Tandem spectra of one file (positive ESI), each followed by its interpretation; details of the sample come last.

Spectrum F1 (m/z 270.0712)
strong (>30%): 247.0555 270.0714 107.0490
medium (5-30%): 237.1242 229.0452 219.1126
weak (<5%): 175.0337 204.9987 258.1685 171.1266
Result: Unassigned. tR 2.4 min.

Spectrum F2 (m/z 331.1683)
strong (>30%): 135.1167 [C10H15+] 162.0219 [C5H8NO3S+]
medium (5-30%): 93.0699 [C7H9+] 107.0855 [C8H11+] 95.0855 [C7H11+] 153.1272 [C10H17O+] 116.0166 [C4H6NOS+] 144.0117 [C5H6NO2S+] 179.0483 76.0219 [C2H6NS+]
weak (<5%): 109.1012 [C8H13+] 331.1710 [C15H27N2O4S+ precursor] 313.1576
Result: Ion formula C15H27N2O4S+; adduct and structure open. Class: Carboxylic acids and derivatives. Estimated probability 0.95. tR 2.3 min.

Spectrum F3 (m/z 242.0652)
strong (>30%): 137.0234 [C7H5O3+] 205.0970
medium (5-30%): 106.0501 [C3H8NO3+] 206.1001 83.0492 [C5H7O+]
weak (<5%): 223.1076 88.0394 [C3H6NO2+] 124.0396 [C6H6NO2+] 187.0864 84.0811 60.0448 55.0547 123.0553 89.0599 101.0602 223.1435
Result: Ion C10H12NO6+, likely [M+H]+ of C10H11NO6; structure open. Class: Carboxylic acids and derivatives. Estimated probability 0.94. tR 0.8 min.
Structure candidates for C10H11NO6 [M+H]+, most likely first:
0.52 N-(2,3-Dihydroxybenzoyl)-serine, O=C(NC(CO)C(=O)O)c1cccc(O)c1O
0.14 2-[(2,4-dihydroxybenzoyl)amino]-3-hydroxypropanoic acid, O=C(NC(CO)C(=O)O)c1ccc(O)cc1O
0.07 2-[(2,6-dihydroxybenzoyl)amino]-3-hydroxypropanoic acid, O=C(NC(CO)C(=O)O)c1c(O)cccc1O
0.27 none of these

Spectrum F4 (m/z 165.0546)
strong (>30%): 165.0546 [C9H9O3+ precursor]
medium (5-30%): 123.0441 [C7H7O2+] 142.9667 141.9783 137.0599 [C8H9O2+] 147.0438 [C9H7O2+] 119.0853 91.0543 [C7H7+]
weak (<5%): 137.0962 93.0694 [C7H9+] 147.0804 119.0495 [C8H7O+] 123.0805 155.0007 121.8499 105.0697 55.0183 [C3H3O+]
Result: Ion formula C9H9O3+; adduct and structure open. Estimated probability 0.97. tR 1.8 min.

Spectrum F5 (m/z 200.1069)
strong (>30%): 105.0698 [C8H9+] 200.1069 [C13H14NO+ precursor] 74.0967
medium (5-30%): 176.9810 194.9433 177.9562 100.0757 [C5H10NO+]
weak (<5%): 58.0656 [C3H8N+] 70.0653
Result: Ion formula C13H14NO+; adduct and structure open. Estimated probability 0.99. tR 2.3 min.

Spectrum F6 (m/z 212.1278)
strong (>30%): 212.1281 [C11H18NO3+ precursor]
medium (5-30%): 166.1226 [C10H16NO+] 70.0655 [C4H8N+] 84.9597 112.0759 [C6H10NO+]
weak (<5%): 132.0662 [C5H10NO3+] 128.0710 [C6H10NO2+] 82.0651 [C5H8N+]
Result: Ion formula C11H18NO3+; adduct and structure open. Estimated probability 0.98. tR 2.0 min.

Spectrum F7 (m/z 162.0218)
strong (>30%): 116.0164 [C4H6NOS+] 162.0217 [C5H8NO3S+ precursor] 139.9823 120.9954 [C3H5O3S+] 84.9598
medium (5-30%): 116.9661 74.0240 [C2H4NO2+] 120.0112 [C3H6NO2S+] 74.0061 [C2H4NS+] 105.0696 91.0540 68.0499 [C4H6N+] 119.0855 107.0852 74.9901 [C2H3OS+] 92.0165 [C2H6NOS+] 80.9456 133.1009 139.0509 133.0651 145.0285 73.0290 [C3H5O2+]
Result: Ion formula C5H8NO3S+; adduct and structure open. Class: Carboxylic acids and derivatives. Estimated probability 0.99. tR 1.8 min.

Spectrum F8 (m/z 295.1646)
strong (>30%): 295.1648 [C15H23N2O4+ precursor] 195.1128 [C10H15N2O2+]
medium (5-30%): 101.0597 [C5H9O2+] 55.0547 [C4H7+]
weak (<5%): 133.0759 [C8H9N2+] 136.0615 95.0604 [C5H7N2+] 83.0492 [C5H7O+] 177.1022 [C10H13N2O+] 162.0420 136.0752
Result: Ion formula C15H23N2O4+; adduct and structure open. Estimated probability 1.00. tR 2.0 min.

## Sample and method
Organism or sample type: Homo sapiens
Instrument: Q Exactive
Preparation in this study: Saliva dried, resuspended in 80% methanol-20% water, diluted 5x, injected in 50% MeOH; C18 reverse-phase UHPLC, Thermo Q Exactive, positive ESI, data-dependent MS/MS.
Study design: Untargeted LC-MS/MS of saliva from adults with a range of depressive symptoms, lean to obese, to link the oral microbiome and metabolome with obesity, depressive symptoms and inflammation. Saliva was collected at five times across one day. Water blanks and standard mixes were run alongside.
Time: 10:00 h
Material: saliva
Extract: 80% methanol
Project: SEED - Saliva Dataset
